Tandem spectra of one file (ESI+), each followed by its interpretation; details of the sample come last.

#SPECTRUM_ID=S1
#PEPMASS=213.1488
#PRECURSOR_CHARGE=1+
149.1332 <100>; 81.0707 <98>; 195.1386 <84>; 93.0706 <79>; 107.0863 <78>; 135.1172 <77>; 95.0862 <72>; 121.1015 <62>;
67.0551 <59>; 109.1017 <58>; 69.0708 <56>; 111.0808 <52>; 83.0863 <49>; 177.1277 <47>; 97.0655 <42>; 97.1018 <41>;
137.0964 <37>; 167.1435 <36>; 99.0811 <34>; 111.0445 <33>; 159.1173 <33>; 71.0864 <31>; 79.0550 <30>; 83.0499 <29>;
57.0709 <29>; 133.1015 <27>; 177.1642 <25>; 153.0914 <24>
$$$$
Ion formula C12H21O3+; adduct and structure open. RT = 847 s.
Peak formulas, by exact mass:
- m/z 195.1386 C12H19O2+
- m/z 177.1277 C12H17O+
- m/z 167.1435 C11H19O+
- m/z 159.1173 C12H15+
- m/z 153.0914 C9H13O2+
- m/z 149.1332 C11H17+
- m/z 137.0964 C9H13O+
- m/z 135.1172 C10H15+
- m/z 133.1015 C10H13+
- m/z 121.1015 C9H13+
- m/z 111.0808 C7H11O+
- m/z 111.0445 C6H7O2+
- m/z 109.1017 C8H13+
- m/z 107.0863 C8H11+
- m/z 99.0811 C6H11O+
- m/z 97.1018 C7H13+
- m/z 97.0655 C6H9O+
- m/z 95.0862 C7H11+
- m/z 93.0706 C7H9+
- m/z 83.0863 C6H11+
- m/z 83.0499 C5H7O+
- m/z 81.0707 C6H9+
- m/z 79.0550 C6H7+
- m/z 71.0864 C5H11+
- m/z 69.0708 C5H9+
- m/z 67.0551 C5H7+
- m/z 57.0709 C4H9+

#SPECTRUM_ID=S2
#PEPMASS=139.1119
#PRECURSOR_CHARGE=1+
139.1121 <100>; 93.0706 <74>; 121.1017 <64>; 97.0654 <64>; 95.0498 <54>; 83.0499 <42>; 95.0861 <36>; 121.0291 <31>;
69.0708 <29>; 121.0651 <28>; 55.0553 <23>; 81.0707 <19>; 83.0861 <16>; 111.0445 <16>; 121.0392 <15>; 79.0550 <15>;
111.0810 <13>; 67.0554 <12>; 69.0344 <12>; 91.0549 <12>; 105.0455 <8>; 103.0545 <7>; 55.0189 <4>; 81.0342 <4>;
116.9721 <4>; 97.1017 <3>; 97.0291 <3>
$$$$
Ion formula C9H15O+; adduct and structure open. RT = 848 s.
Peak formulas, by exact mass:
- m/z 139.1121 C9H15O+ (precursor)
- m/z 121.1017 C9H13+
- m/z 111.0810 C7H11O+
- m/z 97.1017 C7H13+
- m/z 97.0654 C6H9O+
- m/z 95.0861 C7H11+
- m/z 95.0498 C6H7O+
- m/z 93.0706 C7H9+
- m/z 91.0549 C7H7+
- m/z 83.0861 C6H11+
- m/z 83.0499 C5H7O+
- m/z 81.0707 C6H9+
- m/z 81.0342 C5H5O+
- m/z 79.0550 C6H7+
- m/z 69.0708 C5H9+
- m/z 69.0344 C4H5O+
- m/z 67.0554 C5H7+
- m/z 55.0553 C4H7+
- m/z 55.0189 C3H3O+

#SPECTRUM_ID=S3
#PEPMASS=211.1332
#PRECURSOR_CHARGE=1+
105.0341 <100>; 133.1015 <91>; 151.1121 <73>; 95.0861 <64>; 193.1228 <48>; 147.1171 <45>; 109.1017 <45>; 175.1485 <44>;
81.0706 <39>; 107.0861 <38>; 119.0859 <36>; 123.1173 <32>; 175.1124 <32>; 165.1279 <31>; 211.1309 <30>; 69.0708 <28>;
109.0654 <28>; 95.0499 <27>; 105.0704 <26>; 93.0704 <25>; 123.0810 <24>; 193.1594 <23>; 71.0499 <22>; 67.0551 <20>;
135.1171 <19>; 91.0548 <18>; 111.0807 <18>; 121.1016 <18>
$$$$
Ion C12H19O3+, likely [M+H]+ of C12H18O3; structure open. RT = 848 s.
Peak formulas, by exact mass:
- m/z 193.1228 C12H17O2+
- m/z 175.1124 C12H15O+
- m/z 165.1279 C11H17O+
- m/z 151.1121 C10H15O+
- m/z 147.1171 C11H15+
- m/z 135.1171 C10H15+
- m/z 133.1015 C10H13+
- m/z 123.1173 C9H15+
- m/z 123.0810 C8H11O+
- m/z 121.1016 C9H13+
- m/z 119.0859 C9H11+
- m/z 111.0807 C7H11O+
- m/z 109.1017 C8H13+
- m/z 109.0654 C7H9O+
- m/z 107.0861 C8H11+
- m/z 105.0704 C8H9+
- m/z 105.0341 C7H5O+
- m/z 95.0861 C7H11+
- m/z 95.0499 C6H7O+
- m/z 93.0704 C7H9+
- m/z 91.0548 C7H7+
- m/z 81.0706 C6H9+
- m/z 71.0499 C4H7O+
- m/z 69.0708 C5H9+
- m/z 67.0551 C5H7+

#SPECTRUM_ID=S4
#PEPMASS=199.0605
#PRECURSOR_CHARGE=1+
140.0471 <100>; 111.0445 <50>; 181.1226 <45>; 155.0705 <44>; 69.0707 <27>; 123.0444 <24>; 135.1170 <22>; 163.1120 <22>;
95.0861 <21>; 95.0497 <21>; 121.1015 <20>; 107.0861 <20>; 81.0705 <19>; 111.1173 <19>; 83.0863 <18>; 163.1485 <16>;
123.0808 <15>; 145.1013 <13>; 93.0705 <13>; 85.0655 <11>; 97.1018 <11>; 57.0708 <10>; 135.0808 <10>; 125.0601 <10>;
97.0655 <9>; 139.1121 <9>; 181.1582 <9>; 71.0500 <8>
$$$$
Ion C9H11O5+, likely [M+H]+ of C9H10O5; structure open. RT = 848 s.
Peak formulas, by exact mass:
- m/z 155.0705 C8H11O3+
- m/z 140.0471 C7H8O3+•
- m/z 125.0601 C7H9O2+
- m/z 123.0444 C7H7O2+
- m/z 111.0445 C6H7O2+
- m/z 97.0655 C6H9O+
- m/z 95.0497 C6H7O+
- m/z 93.0705 C7H9+
- m/z 85.0655 C5H9O+
- m/z 83.0863 C6H11+
- m/z 81.0705 C6H9+
- m/z 71.0500 C4H7O+
- m/z 69.0707 C5H9+

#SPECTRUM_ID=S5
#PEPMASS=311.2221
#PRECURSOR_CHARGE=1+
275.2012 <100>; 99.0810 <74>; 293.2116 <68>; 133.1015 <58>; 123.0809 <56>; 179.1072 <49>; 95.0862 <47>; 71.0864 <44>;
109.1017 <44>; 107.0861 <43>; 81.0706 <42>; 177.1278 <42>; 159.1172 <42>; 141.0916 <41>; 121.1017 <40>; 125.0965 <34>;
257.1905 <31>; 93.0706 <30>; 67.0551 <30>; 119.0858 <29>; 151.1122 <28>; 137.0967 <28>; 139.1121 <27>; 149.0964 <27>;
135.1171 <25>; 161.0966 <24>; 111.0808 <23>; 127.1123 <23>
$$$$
Ion formula C18H31O4+; adduct and structure open. RT = 849 s.
Peak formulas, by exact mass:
- m/z 293.2116 C18H29O3+
- m/z 275.2012 C18H27O2+
- m/z 257.1905 C18H25O+
- m/z 179.1072 C11H15O2+
- m/z 177.1278 C12H17O+
- m/z 161.0966 C11H13O+
- m/z 159.1172 C12H15+
- m/z 151.1122 C10H15O+
- m/z 149.0964 C10H13O+
- m/z 141.0916 C8H13O2+
- m/z 139.1121 C9H15O+
- m/z 137.0967 C9H13O+
- m/z 135.1171 C10H15+
- m/z 133.1015 C10H13+
- m/z 127.1123 C8H15O+
- m/z 125.0965 C8H13O+
- m/z 123.0809 C8H11O+
- m/z 121.1017 C9H13+
- m/z 119.0858 C9H11+
- m/z 111.0808 C7H11O+
- m/z 109.1017 C8H13+
- m/z 107.0861 C8H11+
- m/z 99.0810 C6H11O+
- m/z 95.0862 C7H11+
- m/z 93.0706 C7H9+
- m/z 81.0706 C6H9+
- m/z 71.0864 C5H11+
- m/z 67.0551 C5H7+

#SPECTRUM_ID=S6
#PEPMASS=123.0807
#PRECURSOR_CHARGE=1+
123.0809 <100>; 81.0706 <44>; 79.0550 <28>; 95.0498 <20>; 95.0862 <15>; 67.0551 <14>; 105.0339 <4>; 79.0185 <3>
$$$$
Ion formula C8H11O+; adduct and structure open. RT = 849 s.
Peak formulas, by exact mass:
- m/z 123.0809 C8H11O+ (precursor)
- m/z 95.0862 C7H11+
- m/z 95.0498 C6H7O+
- m/z 81.0706 C6H9+
- m/z 79.0550 C6H7+
- m/z 79.0185 C5H3O+
- m/z 67.0551 C5H7+

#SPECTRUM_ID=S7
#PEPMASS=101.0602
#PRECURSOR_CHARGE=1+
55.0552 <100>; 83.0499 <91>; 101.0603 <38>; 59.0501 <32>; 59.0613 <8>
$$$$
Ion formula C5H9O2+; adduct and structure open. Class: Lactones. RT = 849 s.
Peak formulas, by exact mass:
- m/z 101.0603 C5H9O2+ (precursor)
- m/z 83.0499 C5H7O+
- m/z 59.0501 C3H7O+
- m/z 55.0552 C4H7+

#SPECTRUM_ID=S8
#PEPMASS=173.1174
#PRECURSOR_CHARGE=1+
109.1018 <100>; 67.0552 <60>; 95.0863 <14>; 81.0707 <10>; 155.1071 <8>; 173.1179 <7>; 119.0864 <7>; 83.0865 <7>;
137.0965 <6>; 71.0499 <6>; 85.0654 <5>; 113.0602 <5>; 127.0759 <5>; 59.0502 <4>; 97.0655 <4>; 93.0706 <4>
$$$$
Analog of FA 9:2; mass difference +18.0106, +H2O. Ion formula C9H17O3+. Likely change: water added: a hydrated form, or a less dehydrated ion of the same compound. The formula is firmer than the structure. RT = 850 s.
Peak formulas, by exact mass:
- m/z 173.1179 C9H17O3+ (precursor)
- m/z 155.1071 C9H15O2+
- m/z 137.0965 C9H13O+
- m/z 127.0759 C7H11O2+
- m/z 119.0864 C9H11+
- m/z 113.0602 C6H9O2+
- m/z 109.1018 C8H13+
- m/z 97.0655 C6H9O+
- m/z 95.0863 C7H11+
- m/z 93.0706 C7H9+
- m/z 85.0654 C5H9O+
- m/z 83.0865 C6H11+
- m/z 81.0707 C6H9+
- m/z 71.0499 C4H7O+
- m/z 67.0552 C5H7+
- m/z 59.0502 C3H7O+

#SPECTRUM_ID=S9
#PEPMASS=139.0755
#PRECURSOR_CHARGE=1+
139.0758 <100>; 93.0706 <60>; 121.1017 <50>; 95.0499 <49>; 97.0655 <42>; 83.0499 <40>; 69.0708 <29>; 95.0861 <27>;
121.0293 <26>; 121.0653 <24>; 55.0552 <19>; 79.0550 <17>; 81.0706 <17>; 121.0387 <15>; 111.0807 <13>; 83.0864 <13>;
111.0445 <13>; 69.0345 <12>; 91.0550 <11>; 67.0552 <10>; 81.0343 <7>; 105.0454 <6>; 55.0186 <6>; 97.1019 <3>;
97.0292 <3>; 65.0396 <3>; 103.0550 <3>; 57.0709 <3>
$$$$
Ion formula C8H11O2+; adduct and structure open. Possibly formed in the source. RT = 850 s.
Peak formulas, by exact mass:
- m/z 139.0758 C8H11O2+ (precursor)
- m/z 121.0653 C8H9O+
- m/z 111.0807 C7H11O+
- m/z 111.0445 C6H7O2+
- m/z 103.0550 C8H7+
- m/z 97.0655 C6H9O+
- m/z 97.0292 C5H5O2+
- m/z 95.0861 C7H11+
- m/z 95.0499 C6H7O+
- m/z 93.0706 C7H9+
- m/z 91.0550 C7H7+
- m/z 83.0864 C6H11+
- m/z 83.0499 C5H7O+
- m/z 81.0706 C6H9+
- m/z 81.0343 C5H5O+
- m/z 79.0550 C6H7+
- m/z 69.0708 C5H9+
- m/z 69.0345 C4H5O+
- m/z 67.0552 C5H7+
- m/z 65.0396 C5H5+
- m/z 57.0709 C4H9+
- m/z 55.0552 C4H7+
- m/z 55.0186 C3H3O+

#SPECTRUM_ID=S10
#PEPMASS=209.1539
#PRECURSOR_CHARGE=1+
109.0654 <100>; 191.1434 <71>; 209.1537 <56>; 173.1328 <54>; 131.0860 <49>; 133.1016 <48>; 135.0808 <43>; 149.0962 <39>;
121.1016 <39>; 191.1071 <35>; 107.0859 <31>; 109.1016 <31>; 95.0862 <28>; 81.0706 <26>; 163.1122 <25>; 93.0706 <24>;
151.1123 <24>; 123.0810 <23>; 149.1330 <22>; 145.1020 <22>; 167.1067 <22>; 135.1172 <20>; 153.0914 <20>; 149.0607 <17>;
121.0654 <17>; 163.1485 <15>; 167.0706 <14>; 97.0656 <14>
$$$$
Ion formula C13H21O2+; adduct and structure open. RT = 850 s.
Peak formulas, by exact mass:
- m/z 209.1537 C13H21O2+ (precursor)
- m/z 191.1434 C13H19O+
- m/z 173.1328 C13H17+
- m/z 167.1067 C10H15O2+
- m/z 163.1485 C12H19+
- m/z 163.1122 C11H15O+
- m/z 153.0914 C9H13O2+
- m/z 151.1123 C10H15O+
- m/z 149.1330 C11H17+
- m/z 149.0962 C10H13O+
- m/z 145.1020 C11H13+
- m/z 135.1172 C10H15+
- m/z 135.0808 C9H11O+
- m/z 133.1016 C10H13+
- m/z 131.0860 C10H11+
- m/z 123.0810 C8H11O+
- m/z 121.1016 C9H13+
- m/z 121.0654 C8H9O+
- m/z 109.1016 C8H13+
- m/z 109.0654 C7H9O+
- m/z 107.0859 C8H11+
- m/z 97.0656 C6H9O+
- m/z 95.0862 C7H11+
- m/z 93.0706 C7H9+
- m/z 81.0706 C6H9+

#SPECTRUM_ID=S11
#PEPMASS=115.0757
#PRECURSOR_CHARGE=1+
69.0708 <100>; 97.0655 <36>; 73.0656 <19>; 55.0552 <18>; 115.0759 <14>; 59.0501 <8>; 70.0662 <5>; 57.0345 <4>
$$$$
Ion formula C6H11O2+; adduct and structure open. Class: Lactones. RT = 850 s.
Peak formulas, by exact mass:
- m/z 115.0759 C6H11O2+ (precursor)
- m/z 97.0655 C6H9O+
- m/z 73.0656 C4H9O+
- m/z 69.0708 C5H9+
- m/z 59.0501 C3H7O+
- m/z 57.0345 C3H5O+
- m/z 55.0552 C4H7+

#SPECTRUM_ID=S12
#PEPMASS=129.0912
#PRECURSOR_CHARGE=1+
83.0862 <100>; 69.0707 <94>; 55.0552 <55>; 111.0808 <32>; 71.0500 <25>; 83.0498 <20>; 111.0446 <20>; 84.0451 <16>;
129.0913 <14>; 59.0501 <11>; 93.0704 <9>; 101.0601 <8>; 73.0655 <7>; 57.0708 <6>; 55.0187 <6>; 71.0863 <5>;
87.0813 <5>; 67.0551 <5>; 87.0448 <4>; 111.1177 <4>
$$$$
Ion C7H13O2+, likely [M+H]+ of C7H12O2; structure open. RT = 850 s.
Peak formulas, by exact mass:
- m/z 129.0913 C7H13O2+ (precursor)
- m/z 111.0808 C7H11O+
- m/z 101.0601 C5H9O2+
- m/z 93.0704 C7H9+
- m/z 87.0813 C5H11O+
- m/z 87.0448 C4H7O2+
- m/z 83.0862 C6H11+
- m/z 83.0498 C5H7O+
- m/z 73.0655 C4H9O+
- m/z 71.0863 C5H11+
- m/z 71.0500 C4H7O+
- m/z 69.0707 C5H9+
- m/z 67.0551 C5H7+
- m/z 59.0501 C3H7O+
- m/z 57.0708 C4H9+
- m/z 55.0552 C4H7+
- m/z 55.0187 C3H3O+

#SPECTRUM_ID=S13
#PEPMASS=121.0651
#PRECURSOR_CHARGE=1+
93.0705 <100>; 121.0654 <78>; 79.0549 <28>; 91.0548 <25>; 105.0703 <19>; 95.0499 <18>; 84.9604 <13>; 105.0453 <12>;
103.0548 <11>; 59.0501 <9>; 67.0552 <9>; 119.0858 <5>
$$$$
Ion formula C8H9O+; adduct and structure open. RT = 851 s.
Peak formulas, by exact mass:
- m/z 121.0654 C8H9O+ (precursor)
- m/z 103.0548 C8H7+
- m/z 95.0499 C6H7O+
- m/z 93.0705 C7H9+
- m/z 91.0548 C7H7+
- m/z 79.0549 C6H7+
- m/z 67.0552 C5H7+

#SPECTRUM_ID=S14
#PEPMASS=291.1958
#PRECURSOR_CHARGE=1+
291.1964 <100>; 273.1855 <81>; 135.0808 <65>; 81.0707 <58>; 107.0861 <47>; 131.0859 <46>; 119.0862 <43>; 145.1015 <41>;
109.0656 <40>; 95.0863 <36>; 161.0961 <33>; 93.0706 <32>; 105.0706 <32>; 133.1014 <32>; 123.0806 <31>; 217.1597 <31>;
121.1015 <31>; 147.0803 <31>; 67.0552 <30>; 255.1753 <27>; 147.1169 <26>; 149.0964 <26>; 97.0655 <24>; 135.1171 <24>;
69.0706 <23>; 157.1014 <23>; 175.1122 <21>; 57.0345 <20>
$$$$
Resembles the [M+H-2H2O]+ spectrum of FA 18:2;O3 (m/z 293.2111); the precursor differs by -H2. That gives C18H27O3+. The scaffold is a hypothesis. RT = 851 s.
Peak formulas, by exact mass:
- m/z 291.1964 C18H27O3+ (precursor)
- m/z 273.1855 C18H25O2+
- m/z 255.1753 C18H23O+
- m/z 161.0961 C11H13O+
- m/z 157.1014 C12H13+
- m/z 149.0964 C10H13O+
- m/z 147.1169 C11H15+
- m/z 147.0803 C10H11O+
- m/z 145.1015 C11H13+
- m/z 135.1171 C10H15+
- m/z 135.0808 C9H11O+
- m/z 133.1014 C10H13+
- m/z 131.0859 C10H11+
- m/z 123.0806 C8H11O+
- m/z 121.1015 C9H13+
- m/z 119.0862 C9H11+
- m/z 109.0656 C7H9O+
- m/z 107.0861 C8H11+
- m/z 105.0706 C8H9+
- m/z 97.0655 C6H9O+
- m/z 95.0863 C7H11+
- m/z 93.0706 C7H9+
- m/z 81.0707 C6H9+
- m/z 69.0706 C5H9+
- m/z 67.0552 C5H7+

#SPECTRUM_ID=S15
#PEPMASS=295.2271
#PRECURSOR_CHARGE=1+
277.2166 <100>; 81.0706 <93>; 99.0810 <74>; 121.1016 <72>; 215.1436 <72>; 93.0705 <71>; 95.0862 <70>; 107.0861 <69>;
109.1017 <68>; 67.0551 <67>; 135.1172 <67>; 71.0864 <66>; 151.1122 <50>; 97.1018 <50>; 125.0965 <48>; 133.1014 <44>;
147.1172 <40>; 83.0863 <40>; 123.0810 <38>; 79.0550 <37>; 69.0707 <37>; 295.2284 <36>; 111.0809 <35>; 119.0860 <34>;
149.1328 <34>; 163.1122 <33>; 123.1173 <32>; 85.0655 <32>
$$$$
Ion formula C18H31O3+; adduct and structure open. RT = 851 s.
Peak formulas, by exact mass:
- m/z 295.2284 C18H31O3+ (precursor)
- m/z 277.2166 C18H29O2+
- m/z 215.1436 C15H19O+
- m/z 163.1122 C11H15O+
- m/z 151.1122 C10H15O+
- m/z 149.1328 C11H17+
- m/z 147.1172 C11H15+
- m/z 135.1172 C10H15+
- m/z 133.1014 C10H13+
- m/z 125.0965 C8H13O+
- m/z 123.1173 C9H15+
- m/z 123.0810 C8H11O+
- m/z 121.1016 C9H13+
- m/z 119.0860 C9H11+
- m/z 111.0809 C7H11O+
- m/z 109.1017 C8H13+
- m/z 107.0861 C8H11+
- m/z 99.0810 C6H11O+
- m/z 97.1018 C7H13+
- m/z 95.0862 C7H11+
- m/z 93.0705 C7H9+
- m/z 85.0655 C5H9O+
- m/z 83.0863 C6H11+
- m/z 81.0706 C6H9+
- m/z 79.0550 C6H7+
- m/z 71.0864 C5H11+
- m/z 69.0707 C5H9+
- m/z 67.0551 C5H7+

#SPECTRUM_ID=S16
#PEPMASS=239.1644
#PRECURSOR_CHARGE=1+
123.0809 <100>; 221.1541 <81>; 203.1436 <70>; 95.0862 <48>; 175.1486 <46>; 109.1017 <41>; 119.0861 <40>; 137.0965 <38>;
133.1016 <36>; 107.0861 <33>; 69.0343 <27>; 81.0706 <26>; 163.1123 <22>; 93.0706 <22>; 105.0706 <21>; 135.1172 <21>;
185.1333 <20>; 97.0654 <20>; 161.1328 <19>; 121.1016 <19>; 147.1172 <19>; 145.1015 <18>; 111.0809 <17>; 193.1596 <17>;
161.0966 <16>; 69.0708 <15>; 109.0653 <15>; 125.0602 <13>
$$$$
Ion formula C14H23O3+; adduct and structure open. RT = 851 s.
Peak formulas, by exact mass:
- m/z 221.1541 C14H21O2+
- m/z 203.1436 C14H19O+
- m/z 193.1596 C13H21O+
- m/z 185.1333 C14H17+
- m/z 175.1486 C13H19+
- m/z 163.1123 C11H15O+
- m/z 161.1328 C12H17+
- m/z 161.0966 C11H13O+
- m/z 147.1172 C11H15+
- m/z 145.1015 C11H13+
- m/z 137.0965 C9H13O+
- m/z 135.1172 C10H15+
- m/z 133.1016 C10H13+
- m/z 125.0602 C7H9O2+
- m/z 123.0809 C8H11O+
- m/z 121.1016 C9H13+
- m/z 119.0861 C9H11+
- m/z 111.0809 C7H11O+
- m/z 109.1017 C8H13+
- m/z 109.0653 C7H9O+
- m/z 107.0861 C8H11+
- m/z 105.0706 C8H9+
- m/z 97.0654 C6H9O+
- m/z 95.0862 C7H11+
- m/z 93.0706 C7H9+
- m/z 81.0706 C6H9+
- m/z 69.0708 C5H9+
- m/z 69.0343 C4H5O+

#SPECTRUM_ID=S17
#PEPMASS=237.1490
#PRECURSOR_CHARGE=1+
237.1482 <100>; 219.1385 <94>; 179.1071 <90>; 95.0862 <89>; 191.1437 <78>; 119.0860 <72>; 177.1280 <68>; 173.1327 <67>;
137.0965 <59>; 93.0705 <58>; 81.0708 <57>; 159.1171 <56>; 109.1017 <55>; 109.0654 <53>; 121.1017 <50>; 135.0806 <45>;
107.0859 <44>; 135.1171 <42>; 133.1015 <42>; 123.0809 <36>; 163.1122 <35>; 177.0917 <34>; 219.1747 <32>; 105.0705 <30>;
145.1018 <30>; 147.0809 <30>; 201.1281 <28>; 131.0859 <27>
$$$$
Ion formula C14H21O3+; adduct and structure open. RT = 852 s.
Peak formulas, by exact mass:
- m/z 237.1482 C14H21O3+ (precursor)
- m/z 219.1385 C14H19O2+
- m/z 201.1281 C14H17O+
- m/z 191.1437 C13H19O+
- m/z 179.1071 C11H15O2+
- m/z 177.1280 C12H17O+
- m/z 177.0917 C11H13O2+
- m/z 173.1327 C13H17+
- m/z 163.1122 C11H15O+
- m/z 159.1171 C12H15+
- m/z 147.0809 C10H11O+
- m/z 145.1018 C11H13+
- m/z 137.0965 C9H13O+
- m/z 135.1171 C10H15+
- m/z 135.0806 C9H11O+
- m/z 133.1015 C10H13+
- m/z 131.0859 C10H11+
- m/z 123.0809 C8H11O+
- m/z 121.1017 C9H13+
- m/z 119.0860 C9H11+
- m/z 109.1017 C8H13+
- m/z 109.0654 C7H9O+
- m/z 107.0859 C8H11+
- m/z 105.0705 C8H9+
- m/z 95.0862 C7H11+
- m/z 93.0705 C7H9+
- m/z 81.0708 C6H9+

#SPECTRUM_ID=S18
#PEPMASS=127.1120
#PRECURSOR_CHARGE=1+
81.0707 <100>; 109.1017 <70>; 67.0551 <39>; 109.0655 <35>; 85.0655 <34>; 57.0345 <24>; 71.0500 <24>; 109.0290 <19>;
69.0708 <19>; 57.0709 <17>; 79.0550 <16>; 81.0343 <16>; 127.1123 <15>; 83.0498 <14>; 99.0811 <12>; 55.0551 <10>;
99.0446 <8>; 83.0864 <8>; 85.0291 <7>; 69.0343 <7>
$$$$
Ion formula C8H15O+; adduct and structure open. RT = 852 s.
Peak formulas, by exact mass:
- m/z 127.1123 C8H15O+ (precursor)
- m/z 109.1017 C8H13+
- m/z 99.0811 C6H11O+
- m/z 85.0655 C5H9O+
- m/z 83.0864 C6H11+
- m/z 83.0498 C5H7O+
- m/z 81.0707 C6H9+
- m/z 79.0550 C6H7+
- m/z 71.0500 C4H7O+
- m/z 69.0708 C5H9+
- m/z 69.0343 C4H5O+
- m/z 67.0551 C5H7+
- m/z 57.0709 C4H9+
- m/z 57.0345 C3H5O+
- m/z 55.0551 C4H7+

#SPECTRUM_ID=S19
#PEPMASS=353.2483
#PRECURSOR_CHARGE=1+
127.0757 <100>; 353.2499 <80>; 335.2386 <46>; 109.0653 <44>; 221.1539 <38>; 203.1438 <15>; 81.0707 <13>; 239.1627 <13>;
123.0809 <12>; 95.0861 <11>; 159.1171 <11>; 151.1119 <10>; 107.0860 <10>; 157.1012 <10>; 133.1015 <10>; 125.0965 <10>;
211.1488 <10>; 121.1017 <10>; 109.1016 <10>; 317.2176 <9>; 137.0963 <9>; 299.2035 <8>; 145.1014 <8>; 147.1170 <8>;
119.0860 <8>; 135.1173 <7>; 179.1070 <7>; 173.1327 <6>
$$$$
Ion formula C24H33O2+; adduct and structure open. Possibly formed in the source. RT = 852 s.
Peak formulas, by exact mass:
- m/z 353.2499 C24H33O2+ (precursor)
- m/z 335.2386 C24H31O+
- m/z 299.2035 C20H27O2+
- m/z 221.1539 C14H21O2+
- m/z 211.1488 C16H19+
- m/z 203.1438 C14H19O+
- m/z 179.1070 C11H15O2+
- m/z 173.1327 C13H17+
- m/z 159.1171 C12H15+
- m/z 157.1012 C12H13+
- m/z 151.1119 C10H15O+
- m/z 147.1170 C11H15+
- m/z 145.1014 C11H13+
- m/z 137.0963 C9H13O+
- m/z 135.1173 C10H15+
- m/z 133.1015 C10H13+
- m/z 127.0757 C7H11O2+
- m/z 125.0965 C8H13O+
- m/z 123.0809 C8H11O+
- m/z 121.1017 C9H13+
- m/z 119.0860 C9H11+
- m/z 109.1016 C8H13+
- m/z 109.0653 C7H9O+
- m/z 107.0860 C8H11+
- m/z 95.0861 C7H11+
- m/z 81.0707 C6H9+

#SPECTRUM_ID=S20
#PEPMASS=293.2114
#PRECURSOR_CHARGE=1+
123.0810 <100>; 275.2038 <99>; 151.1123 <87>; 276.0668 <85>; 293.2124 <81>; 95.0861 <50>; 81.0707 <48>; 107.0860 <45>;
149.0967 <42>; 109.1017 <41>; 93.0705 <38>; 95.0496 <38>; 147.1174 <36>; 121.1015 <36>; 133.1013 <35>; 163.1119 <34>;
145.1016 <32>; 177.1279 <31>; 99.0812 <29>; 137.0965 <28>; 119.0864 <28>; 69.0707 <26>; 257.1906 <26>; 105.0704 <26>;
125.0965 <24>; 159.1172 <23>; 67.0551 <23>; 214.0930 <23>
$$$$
Ion formula C18H29O3+; adduct and structure open. Class: Fatty Acyls. RT = 853 s.
Peak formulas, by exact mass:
- m/z 293.2124 C18H29O3+ (precursor)
- m/z 257.1906 C18H25O+
- m/z 177.1279 C12H17O+
- m/z 163.1119 C11H15O+
- m/z 159.1172 C12H15+
- m/z 151.1123 C10H15O+
- m/z 149.0967 C10H13O+
- m/z 147.1174 C11H15+
- m/z 145.1016 C11H13+
- m/z 137.0965 C9H13O+
- m/z 133.1013 C10H13+
- m/z 125.0965 C8H13O+
- m/z 123.0810 C8H11O+
- m/z 121.1015 C9H13+
- m/z 119.0864 C9H11+
- m/z 109.1017 C8H13+
- m/z 107.0860 C8H11+
- m/z 105.0704 C8H9+
- m/z 99.0812 C6H11O+
- m/z 95.0861 C7H11+
- m/z 95.0496 C6H7O+
- m/z 93.0705 C7H9+
- m/z 81.0707 C6H9+
- m/z 69.0707 C5H9+
- m/z 67.0551 C5H7+

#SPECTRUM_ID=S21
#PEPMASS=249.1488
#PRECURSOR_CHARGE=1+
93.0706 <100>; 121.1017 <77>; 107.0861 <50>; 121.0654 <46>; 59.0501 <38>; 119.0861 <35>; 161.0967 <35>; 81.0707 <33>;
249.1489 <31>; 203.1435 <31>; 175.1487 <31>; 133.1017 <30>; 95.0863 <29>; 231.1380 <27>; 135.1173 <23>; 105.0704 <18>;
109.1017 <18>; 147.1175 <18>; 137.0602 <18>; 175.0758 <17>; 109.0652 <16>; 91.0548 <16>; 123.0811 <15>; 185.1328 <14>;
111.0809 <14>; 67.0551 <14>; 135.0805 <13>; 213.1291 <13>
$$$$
Ion C15H21O3+, likely [M+H]+ of C15H20O3; structure open. RT = 853 s.
Peak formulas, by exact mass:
- m/z 249.1489 C15H21O3+ (precursor)
- m/z 231.1380 C15H19O2+
- m/z 213.1291 C15H17O+
- m/z 203.1435 C14H19O+
- m/z 185.1328 C14H17+
- m/z 175.1487 C13H19+
- m/z 175.0758 C11H11O2+
- m/z 161.0967 C11H13O+
- m/z 147.1175 C11H15+
- m/z 137.0602 C8H9O2+
- m/z 135.1173 C10H15+
- m/z 135.0805 C9H11O+
- m/z 133.1017 C10H13+
- m/z 123.0811 C8H11O+
- m/z 121.1017 C9H13+
- m/z 121.0654 C8H9O+
- m/z 119.0861 C9H11+
- m/z 111.0809 C7H11O+
- m/z 109.1017 C8H13+
- m/z 109.0652 C7H9O+
- m/z 107.0861 C8H11+
- m/z 105.0704 C8H9+
- m/z 95.0863 C7H11+
- m/z 93.0706 C7H9+
- m/z 91.0548 C7H7+
- m/z 81.0707 C6H9+
- m/z 67.0551 C5H7+
- m/z 59.0501 C3H7O+

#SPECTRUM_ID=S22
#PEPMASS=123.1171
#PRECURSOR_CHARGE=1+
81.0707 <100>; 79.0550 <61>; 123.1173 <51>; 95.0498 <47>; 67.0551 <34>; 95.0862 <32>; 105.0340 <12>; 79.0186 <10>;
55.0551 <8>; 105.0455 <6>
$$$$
Ion formula C9H15+; adduct and structure open. RT = 854 s.
Peak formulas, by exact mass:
- m/z 123.1173 C9H15+ (precursor)
- m/z 95.0862 C7H11+
- m/z 81.0707 C6H9+
- m/z 79.0550 C6H7+
- m/z 67.0551 C5H7+
- m/z 55.0551 C4H7+

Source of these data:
Organism or sample type: Mus musculus
Instrument: Q-Exactive
Study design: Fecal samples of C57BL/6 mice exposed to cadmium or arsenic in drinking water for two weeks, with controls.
Medium: drinking water
Material: feces
Method: nanoLC Q-Exactive positive DDA
Strain: C57BL/6
Time: 2 weeks exposure
Study: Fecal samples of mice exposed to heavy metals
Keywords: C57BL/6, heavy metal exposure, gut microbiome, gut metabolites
